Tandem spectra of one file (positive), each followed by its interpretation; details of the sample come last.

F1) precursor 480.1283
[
(76.022 m/z, 808) (C2H6NS+)
(84.045 m/z, 205) (C4H6NO+)
(109.029 m/z, 142) (C6H5O2+)
(116.017 m/z, 266) (C4H6NOS+)
(127.039 m/z, 113) (C6H7O3+)
(130.050 m/z, 90) (C5H8NO3+)
(137.024 m/z, 169) (C7H5O3+)
(142.032 m/z, 56) (C6H8NOS+)
(144.012 m/z, 200) (C5H6NO2S+)
(155.034 m/z, 268) (C7H7O4+)
(162.022 m/z, 697) (C5H8NO3S+)
(173.045 m/z, 71) (C7H9O5+)
(179.049 m/z, 999)
(212.038 m/z, 62) (C9H10NO3S+)
(231.033 m/z, 181) (C9H11O5S+)
(233.059 m/z, 75)
(240.034 m/z, 61) (C10H10NO4S+)
(248.059 m/z, 101) (C9H14NO5S+)
(333.076 m/z, 64) (C12H17N2O7S+)
(351.087 m/z, 270) (C12H19N2O8S+)
(405.097 m/z, 194) (C15H21N2O9S+ (loss of C2H5NO2))
(480.128 m/z, 111) (precursor)
]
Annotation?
Ion C17H26N3O11S+, likely [M+H]+ of C17H25N3O11S; structure open. Likely class: Carboxylic acids and derivatives. Retention time: 216 s.

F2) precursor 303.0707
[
(85.029 m/z, 49) (C4H5O2+)
(86.097 m/z, 55)
(95.013 m/z, 97) (C5H3O2+)
(99.044 m/z, 100) (C5H7O2+)
(123.044 m/z, 36)
(127.039 m/z, 999) (C6H7O3+)
(135.044 m/z, 50) (C8H7O2+)
(141.019 m/z, 43) (C6H5O4+)
(151.039 m/z, 67) (C8H7O3+)
(155.034 m/z, 75) (C7H7O4+)
(169.050 m/z, 77) (C8H9O4+)
(177.055 m/z, 31)
(181.050 m/z, 33)
(195.065 m/z, 56) (C10H11O4+)
(197.045 m/z, 46) (C9H9O5+)
(209.045 m/z, 33)
(223.061 m/z, 45) (C11H11O5+ (loss of CH4O4))
(239.055 m/z, 58) (C11H11O6+ (loss of CH2O2 + H2O))
(257.066 m/z, 82) (C11H13O7+ (loss of CH2O2))
(267.050 m/z, 33)
(285.060 m/z, 146) (C12H13O8+ (loss of H2O))
(303.071 m/z, 281) (precursor)
]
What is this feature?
The ion is best explained as C12H15O9+. Retention time: 224 s.

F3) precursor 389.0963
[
(81.034 m/z, 245) (C5H5O+)
(84.045 m/z, 249) (C4H6NO+)
(86.097 m/z, 89) (C5H12N+)
(108.044 m/z, 135) (C6H6NO+)
(109.029 m/z, 184) (C6H5O2+)
(110.060 m/z, 434) (C6H8NO+)
(125.047 m/z, 159)
(126.055 m/z, 390) (C6H8NO2+)
(130.050 m/z, 257) (C5H8NO3+)
(134.060 m/z, 84) (C8H8NO+)
(148.076 m/z, 379) (C9H10NO+)
(164.071 m/z, 168) (C9H10NO2+)
(176.071 m/z, 381) (C10H10NO2+)
(191.082 m/z, 291) (C10H11N2O2+)
(192.066 m/z, 472) (C10H10NO3+)
(220.061 m/z, 939)
(224.032 m/z, 95) (C6H11NO6P+)
(226.048 m/z, 124) (C6H13NO6P+)
(237.087 m/z, 206)
(238.071 m/z, 999)
(255.098 m/z, 227)
(353.075 m/z, 239) (C11H18N2O9P+ (loss of 2 H2O))
]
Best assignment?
Ion C11H22N2O11P+, likely [M+H]+ of C11H21N2O11P; structure open. Retention time: 208 s.
Structure candidates for C11H21N2O11P [M+H]+, most likely first: NC(=O)CCC(NCC(=O)C(O)C(O)C(O)COP(=O)(O)O)C(=O)O (in silico): 11% | NC(=O)CCC(N)C(=O)OCC(=O)C(O)C(O)C(O)COP(=O)(O)O: 4% | not listed: 85%

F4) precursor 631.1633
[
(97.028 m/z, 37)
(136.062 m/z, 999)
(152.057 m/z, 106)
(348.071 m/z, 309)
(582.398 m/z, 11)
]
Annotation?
No confident match or formula. Retention time: 201 s.

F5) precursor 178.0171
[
(74.024 m/z, 27)
(86.006 m/z, 462) (C3H4NS+ (loss of C2H4O4))
(86.990 m/z, 51) (C3H3OS+ (loss of C2H5NO3))
(91.054 m/z, 45)
(105.001 m/z, 51) (C3H5O2S+ (loss of C2H3NO2))
(119.049 m/z, 95)
(122.060 m/z, 11)
(132.012 m/z, 999) (C4H6NO2S+ (loss of CH2O2))
(132.081 m/z, 19)
(150.055 m/z, 22)
(160.076 m/z, 18)
(178.017 m/z, 30) (precursor)
]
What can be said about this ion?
Composition C5H8NO4S+; not identified further. Likely class: Carboxylic acids and derivatives. Retention time: 242 s.

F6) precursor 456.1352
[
(71.013 m/z, 165) (C3H3O2+)
(73.029 m/z, 103) (C3H5O2+)
(85.029 m/z, 114) (C4H5O2+)
(86.060 m/z, 185) (C4H8NO+)
(87.044 m/z, 265) (C4H7O2+)
(93.070 m/z, 97) (C7H9+)
(96.044 m/z, 437) (C5H6NO+)
(97.029 m/z, 443) (C5H5O2+)
(98.060 m/z, 306) (C5H8NO+)
(103.054 m/z, 125) (C8H7+)
(121.065 m/z, 123) (C8H9O+)
(128.071 m/z, 97) (C6H10NO2+)
(164.071 m/z, 518) (C9H10NO2+)
(182.081 m/z, 785) (C9H12NO3+)
(208.061 m/z, 152) (C10H10NO4+)
(226.071 m/z, 313) (C10H12NO5+)
(244.082 m/z, 458) (C10H14NO6+)
(262.092 m/z, 509) (C10H16NO7+)
(280.103 m/z, 688) (C10H18NO8+)
(420.114 m/z, 159) (C16H22NO12+ (loss of 2 H2O))
(438.125 m/z, 139) (C16H24NO13+ (loss of H2O))
(456.135 m/z, 999) (precursor)
]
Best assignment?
Composition C16H26NO14+; not identified further. Retention time: 106 s.

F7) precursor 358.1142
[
(70.066 m/z, 249) (C4H8N+)
(96.045 m/z, 284) (C5H6NO+)
(107.049 m/z, 878) (C7H7O+)
(119.049 m/z, 434) (C8H7O+)
(123.044 m/z, 450) (C7H7O2+)
(136.076 m/z, 563) (C8H10NO+)
(137.060 m/z, 586) (C8H9O2+)
(146.060 m/z, 316) (C9H8NO+)
(147.044 m/z, 365) (C9H7O2+)
(148.076 m/z, 271) (C9H10NO+)
(152.034 m/z, 252) (C7H6NO3+)
(160.076 m/z, 211) (C10H10NO+)
(165.055 m/z, 357) (C9H9O3+)
(179.071 m/z, 273) (C10H11O3+)
(198.040 m/z, 314) (C8H8NO5+)
(294.097 m/z, 535) (C14H16NO6+ (loss of CH2O2 + H2O))
(312.108 m/z, 313) (C14H18NO7+ (loss of CH2O2))
(322.092 m/z, 999) (C15H16NO7+ (loss of 2 H2O))
(322.129 m/z, 651)
(340.103 m/z, 504) (C15H18NO8+ (loss of H2O))
(340.140 m/z, 509)
(358.113 m/z, 263) (precursor)
]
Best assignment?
Ion C15H20NO9+, likely [M+H]+ of C15H19NO9; structure open. Retention time: 291 s.
Structure candidates for C15H19NO9 [M+H]+, most likely first: O=C(O)C(Cc1ccc(O)cc1)NC(=O)C1OC(O)C(O)C(O)C1O (in silico): 17% | not listed: 83%

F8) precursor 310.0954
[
(75.027 m/z, 294) (C3H7S+)
(84.045 m/z, 890) (C4H6NO+)
(85.029 m/z, 188) (C4H5O2+)
(91.021 m/z, 425) (C3H7OS+)
(96.045 m/z, 224) (C5H6NO+)
(97.029 m/z, 333) (C5H5O2+)
(98.060 m/z, 254) (C5H8NO+)
(102.055 m/z, 279) (C4H8NO2+)
(103.021 m/z, 186) (C4H7OS+)
(114.055 m/z, 409) (C5H8NO2+)
(126.055 m/z, 435) (C6H8NO2+)
(127.021 m/z, 489) (C6H7OS+)
(130.050 m/z, 460) (C5H8NO3+)
(142.050 m/z, 182) (C6H8NO3+)
(145.032 m/z, 454) (C6H9O2S+)
(148.061 m/z, 487) (C5H10NO4+)
(160.061 m/z, 280) (C6H10NO4+)
(163.043 m/z, 999) (C6H11O3S+)
(180.066 m/z, 259) (C9H10NO3+)
(190.071 m/z, 162) (C7H12NO5+)
(226.071 m/z, 661) (C10H12NO5+ (loss of CH8O2S))
(310.095 m/z, 452) (precursor)
]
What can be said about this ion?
Tentative composition C11H20NO7S+. Retention time: 133 s.

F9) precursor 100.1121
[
(70.037 m/z, 11)
(71.050 m/z, 10)
(72.045 m/z, 34)
(72.053 m/z, 34)
(82.037 m/z, 16)
(82.065 m/z, 40)
(83.013 m/z, 18)
(83.049 m/z, 36)
(83.086 m/z, 999) (C6H11+ (loss of NH3))
(100.112 m/z, 857) (precursor)
]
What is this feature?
Composition C6H14N+; not identified further. Retention time: 248 s.

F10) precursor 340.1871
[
(70.066 m/z, 159) (C4H8N+)
(83.061 m/z, 471) (C4H7N2+)
(84.081 m/z, 102) (C5H10N+)
(86.097 m/z, 159) (C5H12N+)
(95.060 m/z, 461) (C5H7N2+)
(109.064 m/z, 149) (C5H7N3+•)
(110.071 m/z, 350) (C5H8N3+)
(111.055 m/z, 75) (C5H7N2O+)
(112.087 m/z, 71) (C5H10N3+)
(120.081 m/z, 128) (C8H10N+)
(129.102 m/z, 67) (C6H13N2O+)
(136.076 m/z, 128) (C8H10NO+)
(156.077 m/z, 61) (C6H10N3O2+)
(170.061 m/z, 54) (C11H8NO+)
(208.083 m/z, 48)
(258.161 m/z, 106) (C15H20N3O+ (loss of CH6O4))
(259.145 m/z, 69) (C15H19N2O2+ (loss of CH7NO3))
(276.170 m/z, 227) (C15H22N3O2+ (loss of CH2O2 + H2O))
(278.186 m/z, 49) (C15H24N3O2+ (loss of CH2O3))
(294.181 m/z, 999) (C15H24N3O3+ (loss of CH2O2))
(296.197 m/z, 277) (C15H26N3O3+ (loss of CO2))
(340.187 m/z, 909) (precursor)
]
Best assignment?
Ion C16H26N3O5+, likely [M+H]+ of C16H25N3O5; structure open. Retention time: 453 s.

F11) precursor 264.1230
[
(84.045 m/z, 123) (C4H6NO+)
(85.029 m/z, 62) (C4H5O2+)
(86.097 m/z, 58) (C5H12N+)
(91.054 m/z, 122) (C7H7+)
(105.070 m/z, 203) (C8H9+)
(120.081 m/z, 315) (C8H10N+)
(130.050 m/z, 89) (C5H8NO3+)
(130.065 m/z, 92) (C9H8N+)
(132.081 m/z, 463) (C9H10N+)
(134.097 m/z, 85) (C9H12N+)
(136.040 m/z, 191) (C7H6NO2+)
(143.036 m/z, 71) (C9H5NO+•)
(144.081 m/z, 166) (C10H10N+)
(154.050 m/z, 75) (C7H8NO3+)
(156.081 m/z, 42) (C11H10N+)
(162.092 m/z, 68) (C10H12NO+)
(164.035 m/z, 45) (C8H6NO3+)
(182.045 m/z, 98) (C8H8NO4+ (loss of C6H10))
(186.092 m/z, 47) (C12H12NO+ (loss of C2H6O3))
(210.039 m/z, 45)
(246.113 m/z, 44) (C14H16NO3+ (loss of H2O))
(264.123 m/z, 999) (precursor)
]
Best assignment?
Composition C14H18NO4+; not identified further. Retention time: 294 s.

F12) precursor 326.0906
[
(75.027 m/z, 187) (C3H7S+)
(81.034 m/z, 655) (C5H5O+)
(87.026 m/z, 82) (C4H7S+)
(96.045 m/z, 54) (C5H6NO+)
(97.029 m/z, 70) (C5H5O2+)
(104.053 m/z, 208) (C4H10NS+)
(125.023 m/z, 89) (C6H5O3+)
(133.032 m/z, 496) (C5H9O2S+)
(134.060 m/z, 61) (C8H8NO+)
(150.058 m/z, 128) (C5H12NO2S+)
(178.050 m/z, 107) (C9H8NO3+)
(214.071 m/z, 106) (C9H12NO5+)
(216.051 m/z, 57) (C8H10NO6+)
(226.054 m/z, 271) (C10H12NO3S+)
(234.061 m/z, 62) (C8H12NO7+ (loss of C3H8OS))
(244.064 m/z, 168) (C10H14NO4S+ (loss of CH6O4))
(262.074 m/z, 181) (C10H16NO5S+ (loss of CH2O2 + H2O))
(272.059 m/z, 100) (C11H14NO5S+ (loss of 3 H2O))
(280.085 m/z, 102) (C10H18NO6S+ (loss of CH2O2))
(290.069 m/z, 999) (C11H16NO6S+ (loss of 2 H2O))
(308.079 m/z, 130) (C11H18NO7S+ (loss of H2O))
(326.090 m/z, 207) (precursor)
]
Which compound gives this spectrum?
Ion C11H20NO8S+, likely [M+H]+ of C11H19NO8S; structure open. Retention time: 234 s.
Structure candidates for C11H19NO8S [M+H]+, most likely first: CSCCC(NC(=O)C1OC(O)C(O)C(O)C1O)C(=O)O (in silico): 17% | not listed: 83%

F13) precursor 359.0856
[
(70.066 m/z, 77) (C4H8N+)
(81.034 m/z, 175) (C5H5O+)
(84.045 m/z, 452) (C4H6NO+)
(86.097 m/z, 74) (C5H12N+)
(96.045 m/z, 133) (C5H6NO+)
(97.029 m/z, 499) (C5H5O2+)
(98.060 m/z, 66) (C5H8NO+)
(114.055 m/z, 108) (C5H8NO2+)
(130.050 m/z, 999) (C5H8NO3+)
(134.060 m/z, 114) (C8H8NO+)
(142.050 m/z, 67) (C6H8NO3+)
(147.077 m/z, 202) (C5H11N2O3+)
(152.071 m/z, 76) (C8H10NO2+)
(162.055 m/z, 106) (C9H8NO2+)
(164.071 m/z, 109) (C9H10NO2+)
(180.066 m/z, 317) (C9H10NO3+)
(208.061 m/z, 267)
(226.071 m/z, 358)
(230.043 m/z, 121) (C5H13NO7P+)
(244.082 m/z, 62)
(324.048 m/z, 80) (C10H15NO9P+ (loss of H2O + NH3))
(359.087 m/z, 126) (precursor)
]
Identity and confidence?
Ion C10H20N2O10P+, likely [M+H]+ of C10H19N2O10P; structure open. Likely class: Carboxylic acids and derivatives. Retention time: 207 s.
Structure candidates for C10H19N2O10P [M+H]+, most likely first: NC(=O)CCC(NCC(=O)C(O)C(O)COP(=O)(O)O)C(=O)O (in silico): 21% | NC(=O)CCC(NC1OC(COP(=O)(O)O)C(O)C1O)C(=O)O: 5% | not listed: 74%

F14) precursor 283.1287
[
(84.081 m/z, 999) (C5H10N+)
(110.071 m/z, 20)
(130.086 m/z, 249) (C6H12NO2+)
(136.076 m/z, 38)
(170.093 m/z, 27)
(202.086 m/z, 53) (C12H12NO2+ (loss of CH7NO3))
(220.097 m/z, 157) (C12H14NO3+ (loss of CH5NO2))
(237.124 m/z, 40) (C12H17N2O3+ (loss of CH2O2))
(265.118 m/z, 24)
(283.129 m/z, 28) (precursor)
]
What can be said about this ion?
Ion C13H19N2O5+, likely [M+H]+ of C13H18N2O5; structure open. Retention time: 107 s.

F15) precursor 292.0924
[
(83.061 m/z, 64) (C4H7N2+)
(91.054 m/z, 62) (C7H7+)
(95.060 m/z, 50) (C5H7N2+)
(97.029 m/z, 134) (C5H5O2+)
(112.040 m/z, 63) (C5H6NO2+)
(120.081 m/z, 59) (C8H10N+)
(122.060 m/z, 52) (C7H8NO+)
(136.039 m/z, 56) (C7H6NO2+)
(155.061 m/z, 35)
(164.034 m/z, 35)
(166.050 m/z, 47) (C8H8NO3+)
(173.071 m/z, 87) (C10H9N2O+)
(194.045 m/z, 40)
(200.082 m/z, 52) (C11H10N3O+ (loss of C2H4O4))
(212.056 m/z, 42) (C9H10NO5+ (loss of C4H4N2))
(228.077 m/z, 999) (C12H10N3O2+ (loss of CH2O2 + H2O))
(230.093 m/z, 36)
(244.097 m/z, 35)
(246.088 m/z, 392) (C12H12N3O3+ (loss of CH2O2))
(246.113 m/z, 56)
(274.082 m/z, 415) (C13H12N3O4+ (loss of H2O))
(292.092 m/z, 103) (precursor)
]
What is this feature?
Tentative composition C13H14N3O5+. Retention time: 244 s.

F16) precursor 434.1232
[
(70.066 m/z, 86) (C4H8N+)
(76.022 m/z, 774) (C2H6NS+)
(83.061 m/z, 30)
(84.045 m/z, 182) (C4H6NO+)
(84.081 m/z, 56) (C5H10N+)
(86.097 m/z, 49) (C5H12N+)
(110.071 m/z, 79) (C5H8N3+)
(116.017 m/z, 231) (C4H6NOS+)
(127.039 m/z, 673) (C6H7O3+)
(129.102 m/z, 33)
(130.050 m/z, 93) (C5H8NO3+)
(142.032 m/z, 73) (C6H8NOS+)
(144.012 m/z, 173) (C5H6NO2S+)
(162.022 m/z, 615) (C5H8NO3S+)
(170.027 m/z, 50) (C7H8NO2S+)
(179.049 m/z, 999)
(187.054 m/z, 74)
(215.049 m/z, 30)
(233.059 m/z, 305)
(245.059 m/z, 33)
(308.091 m/z, 226) (C10H18N3O6S+)
(359.091 m/z, 39)
]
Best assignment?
Ion C16H24N3O9S+, likely [M+H]+ of C16H23N3O9S; structure open. Retention time: 443 s.

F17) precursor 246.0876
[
(83.061 m/z, 121) (C4H7N2+)
(85.029 m/z, 50) (C4H5O2+)
(129.018 m/z, 53)
(136.040 m/z, 54) (C7H6NO2+)
(154.942 m/z, 39)
(155.061 m/z, 86) (C10H7N2+ (loss of C2H5NO3))
(159.001 m/z, 65)
(164.034 m/z, 91) (C8H6NO3+ (loss of C4H6N2))
(168.007 m/z, 90)
(171.056 m/z, 57) (C10H7N2O+ (loss of C2H5NO2))
(172.064 m/z, 45)
(172.087 m/z, 39)
(172.953 m/z, 139)
(173.071 m/z, 142) (C10H9N2O+ (loss of C2H3NO2))
(183.056 m/z, 35)
(190.963 m/z, 65)
(200.082 m/z, 67) (C11H10N3O+ (loss of CH2O2))
(204.996 m/z, 50)
(214.002 m/z, 91)
(214.963 m/z, 58)
(228.077 m/z, 999) (C12H10N3O2+ (loss of H2O))
(246.088 m/z, 343) (precursor)
]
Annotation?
Composition C12H12N3O3+; not identified further. Retention time: 254 s.

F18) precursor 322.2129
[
(70.066 m/z, 191) (C4H8N+)
(72.081 m/z, 514) (C4H10N+)
(74.061 m/z, 25)
(84.045 m/z, 63) (C4H6NO+)
(84.081 m/z, 106) (C5H10N+)
(86.097 m/z, 95) (C5H12N+)
(110.071 m/z, 48) (C5H8N3+)
(112.112 m/z, 32)
(117.034 m/z, 43) (C8H5O+)
(120.081 m/z, 40) (C8H10N+)
(129.102 m/z, 57) (C6H13N2O+)
(129.139 m/z, 31)
(130.050 m/z, 33)
(145.029 m/z, 339) (C9H5O2+)
(155.118 m/z, 28)
(177.055 m/z, 999) (C10H9O3+)
(209.104 m/z, 23)
(234.113 m/z, 942) (C13H16NO3+ (loss of C4H12N2))
(251.140 m/z, 110) (C13H19N2O3+ (loss of C4H9N))
(270.703 m/z, 24)
(305.186 m/z, 245) (C17H25N2O3+ (loss of NH3))
(322.213 m/z, 463) (precursor)
]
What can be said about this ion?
Ion C17H28N3O3+, likely [M+H]+ of C17H27N3O3; structure open. Retention time: 436 s.
Structure candidates for C17H27N3O3 [M+H]+, most likely first: COc1cc(C=CC(=O)NCCCNCCCCN)ccc1O (in silico): 18% | COc1cc(C=CC(=O)NCCCCNCCCN)ccc1O: 16% | not listed: 66%

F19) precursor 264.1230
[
(84.045 m/z, 118) (C4H6NO+)
(85.029 m/z, 57) (C4H5O2+)
(91.054 m/z, 115) (C7H7+)
(99.044 m/z, 35) (C5H7O2+)
(105.070 m/z, 205) (C8H9+)
(115.055 m/z, 37) (C9H7+)
(117.057 m/z, 37)
(120.081 m/z, 330) (C8H10N+)
(130.050 m/z, 79) (C5H8NO3+)
(130.065 m/z, 81) (C9H8N+)
(132.081 m/z, 457) (C9H10N+)
(134.096 m/z, 82) (C9H12N+)
(136.040 m/z, 193) (C7H6NO2+)
(144.081 m/z, 172) (C10H10N+)
(154.050 m/z, 73) (C7H8NO3+)
(156.081 m/z, 41) (C11H10N+)
(162.092 m/z, 79) (C10H12NO+)
(164.035 m/z, 45) (C8H6NO3+)
(182.045 m/z, 96) (C8H8NO4+ (loss of C6H10))
(200.056 m/z, 44)
(246.113 m/z, 54) (C14H16NO3+ (loss of H2O))
(264.123 m/z, 999) (precursor)
]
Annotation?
Composition C14H18NO4+; not identified further. Retention time: 274 s.

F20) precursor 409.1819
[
(72.081 m/z, 263) (C4H10N+)
(84.045 m/z, 62) (C4H6NO+)
(84.081 m/z, 80) (C5H10N+)
(97.029 m/z, 44) (C5H5O2+)
(114.091 m/z, 50) (C6H12NO+)
(130.050 m/z, 54) (C5H8NO3+)
(136.076 m/z, 68) (C8H10NO+)
(148.061 m/z, 126) (C5H10NO4+)
(150.092 m/z, 631) (C9H12NO+)
(154.086 m/z, 58) (C8H12NO2+)
(180.102 m/z, 97) (C10H14NO2+)
(182.118 m/z, 84) (C10H16NO2+)
(198.113 m/z, 124) (C10H16NO3+)
(216.090 m/z, 42)
(216.123 m/z, 209) (C10H18NO4+)
(226.071 m/z, 115)
(247.129 m/z, 104) (C10H19N2O5+)
(325.139 m/z, 999) (C15H21N2O6+ (loss of CH8O4))
(337.138 m/z, 46)
(355.149 m/z, 162) (C16H23N2O7+ (loss of 3 H2O))
(373.161 m/z, 405) (C16H25N2O8+ (loss of 2 H2O))
(391.171 m/z, 120) (C16H27N2O9+ (loss of H2O))
]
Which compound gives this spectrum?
Ion C16H29N2O10+, likely [M+H]+ of C16H28N2O10; structure open. Retention time: 103 s.
Structure candidates for C16H28N2O10 [M+H]+, most likely first: N-(1-deoxyfructos-1-yl)-valyl-glutamate, CC(C)C(NCC1(O)OCC(O)C(O)C1O)C(=O)NC(CCC(=O)O)C(=O)O: 11% | N-(1-deoxyfructos-1-yl)-isoleucyl-aspartate, CCC(C)C(NCC1(O)OCC(O)C(O)C1O)C(=O)NC(CC(=O)O)C(=O)O: 3% | CC(C)C(NCC(=O)C(O)C(O)C(O)CO)C(=O)NC(CCC(=O)O)C(=O)O (in silico): 3% | not listed: 83%

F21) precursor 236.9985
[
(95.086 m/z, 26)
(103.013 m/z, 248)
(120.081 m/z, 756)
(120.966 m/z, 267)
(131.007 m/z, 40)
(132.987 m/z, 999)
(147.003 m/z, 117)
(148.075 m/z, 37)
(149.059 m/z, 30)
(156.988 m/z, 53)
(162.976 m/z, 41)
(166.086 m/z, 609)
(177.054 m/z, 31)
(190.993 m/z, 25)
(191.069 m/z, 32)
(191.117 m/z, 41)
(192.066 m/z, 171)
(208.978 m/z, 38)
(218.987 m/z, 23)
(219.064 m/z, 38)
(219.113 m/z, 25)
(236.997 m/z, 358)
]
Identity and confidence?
No annotation. Retention time: 345 s.

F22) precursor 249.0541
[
(76.040 m/z, 46) (C2H6NO2+)
(84.960 m/z, 17)
(85.011 m/z, 15)
(86.990 m/z, 26)
(88.022 m/z, 17)
(88.039 m/z, 76) (C3H6NO2+)
(100.022 m/z, 492) (C4H6NS+)
(116.017 m/z, 271) (C4H6NOS+)
(128.017 m/z, 38)
(143.002 m/z, 25)
(144.012 m/z, 110) (C5H6NO2S+)
(146.027 m/z, 235) (C5H8NO2S+)
(157.043 m/z, 78) (C6H9N2OS+ (loss of C2H4O4))
(161.012 m/z, 82)
(162.022 m/z, 157) (C5H8NO3S+ (loss of C3H5NO2))
(162.992 m/z, 12)
(185.039 m/z, 14)
(186.022 m/z, 14)
(203.049 m/z, 999) (C7H11N2O3S+ (loss of CH2O2))
(205.002 m/z, 12)
(223.013 m/z, 18)
(249.054 m/z, 95) (precursor)
]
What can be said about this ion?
Ion C8H13N2O5S+, likely [M+H]+ of C8H12N2O5S; structure open. Likely class: Carboxylic acids and derivatives. Retention time: 328 s.
Structure candidates for C8H12N2O5S [M+H]+, most likely first: CC1(C(=O)O)NC(C(=O)NCC(=O)O)CS1 (in silico): 17% | O=C(O)CNC(=O)C1CSCC(C(=O)O)N1 (in silico): 3% | not listed: 80%

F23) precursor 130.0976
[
(70.065 m/z, 338) (C4H8N+ (loss of CH4N2O))
(71.049 m/z, 303) (C4H7O+ (loss of CH5N3))
(71.930 m/z, 34)
(82.065 m/z, 13)
(83.049 m/z, 13)
(84.045 m/z, 999) (C4H6NO+ (loss of CH6N2))
(84.081 m/z, 150)
(85.029 m/z, 16)
(88.076 m/z, 100) (C4H10NO+ (loss of CH2N2))
(88.908 m/z, 11)
(89.907 m/z, 24)
(94.065 m/z, 15)
(95.049 m/z, 16)
(97.008 m/z, 62)
(101.047 m/z, 27)
(103.054 m/z, 13)
(107.951 m/z, 27)
(112.076 m/z, 60)
(115.063 m/z, 30)
(120.024 m/z, 12)
(125.961 m/z, 60)
(130.098 m/z, 241) (precursor)
]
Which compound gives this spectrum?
Composition C5H12N3O+; not identified further. Retention time: 375 s.
Structure candidates for C5H11N3O [M+H]+, most likely first: 4-guanidinobutanal, N=C(N)NCCCC=O: 24% | 2-hydroxypyrrolidine-1-carboximidamide, N=C(N)N1CCCC1O: 4% | not listed: 72%

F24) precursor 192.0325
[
(76.022 m/z, 12) (C2H6NS+)
(86.990 m/z, 135) (C3H3OS+)
(88.039 m/z, 292) (C3H6NO2+)
(100.022 m/z, 431) (C4H6NS+ (loss of C2H4O4))
(101.006 m/z, 29)
(105.001 m/z, 168) (C3H5O2S+ (loss of C3H5NO2))
(105.070 m/z, 17)
(118.065 m/z, 13)
(128.017 m/z, 19)
(129.001 m/z, 31) (C5H5O2S+ (loss of CH5NO2))
(129.018 m/z, 15)
(133.065 m/z, 26)
(146.027 m/z, 999) (C5H8NO2S+ (loss of CH2O2))
(146.059 m/z, 46)
(146.097 m/z, 23)
(147.011 m/z, 28)
(147.068 m/z, 20)
(148.076 m/z, 27)
(164.071 m/z, 15)
(175.006 m/z, 27)
(186.968 m/z, 12)
(192.033 m/z, 61) (precursor)
]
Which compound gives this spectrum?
Level 3: related to the [M+H]+ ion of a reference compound, CC(NC(CS)C(=O)O)C(=O)O, with -H2 (-2.0157 Da). 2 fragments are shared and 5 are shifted. So [M+H]+ of C6H9NO4S. Likely change: two fewer hydrogens (one more ring or double bond). The formula is firmer than the structure. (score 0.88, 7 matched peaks). Retention time: 301 s.

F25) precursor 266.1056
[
(70.066 m/z, 147) (C4H8N+)
(75.026 m/z, 89) (C3H7S+)
(86.060 m/z, 362) (C4H8NO+)
(87.044 m/z, 968) (C4H7O2+)
(91.021 m/z, 307) (C3H7OS+)
(96.045 m/z, 130) (C5H6NO+)
(97.029 m/z, 119) (C5H5O2+)
(98.060 m/z, 484) (C5H8NO+)
(103.021 m/z, 185) (C4H7OS+)
(104.071 m/z, 584) (C4H10NO2+)
(116.071 m/z, 310) (C5H10NO2+)
(127.021 m/z, 411) (C6H7OS+)
(128.071 m/z, 198) (C6H10NO2+)
(145.032 m/z, 137) (C6H9O2S+)
(146.081 m/z, 168) (C6H12NO3+)
(163.043 m/z, 593) (C6H11O3S+)
(164.071 m/z, 307) (C9H10NO2+)
(176.092 m/z, 180) (C7H14NO4+ (loss of C3H6OS))
(182.081 m/z, 414) (C9H12NO3+ (loss of CH8O2S))
(230.085 m/z, 433) (C10H16NO3S+ (loss of 2 H2O))
(248.116 m/z, 155)
(266.105 m/z, 999) (precursor)
]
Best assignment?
Ion C10H20NO5S+, likely [M+H]+ of C10H19NO5S; structure open. Retention time: 103 s.

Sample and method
Source: Solanum lycopersicum
Instrument: Q Exactive
Extract: methanol-water (1:1)
Method: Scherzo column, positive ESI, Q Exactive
Material: Seed
Title: Tomato Endophyte Positive Mode
Repository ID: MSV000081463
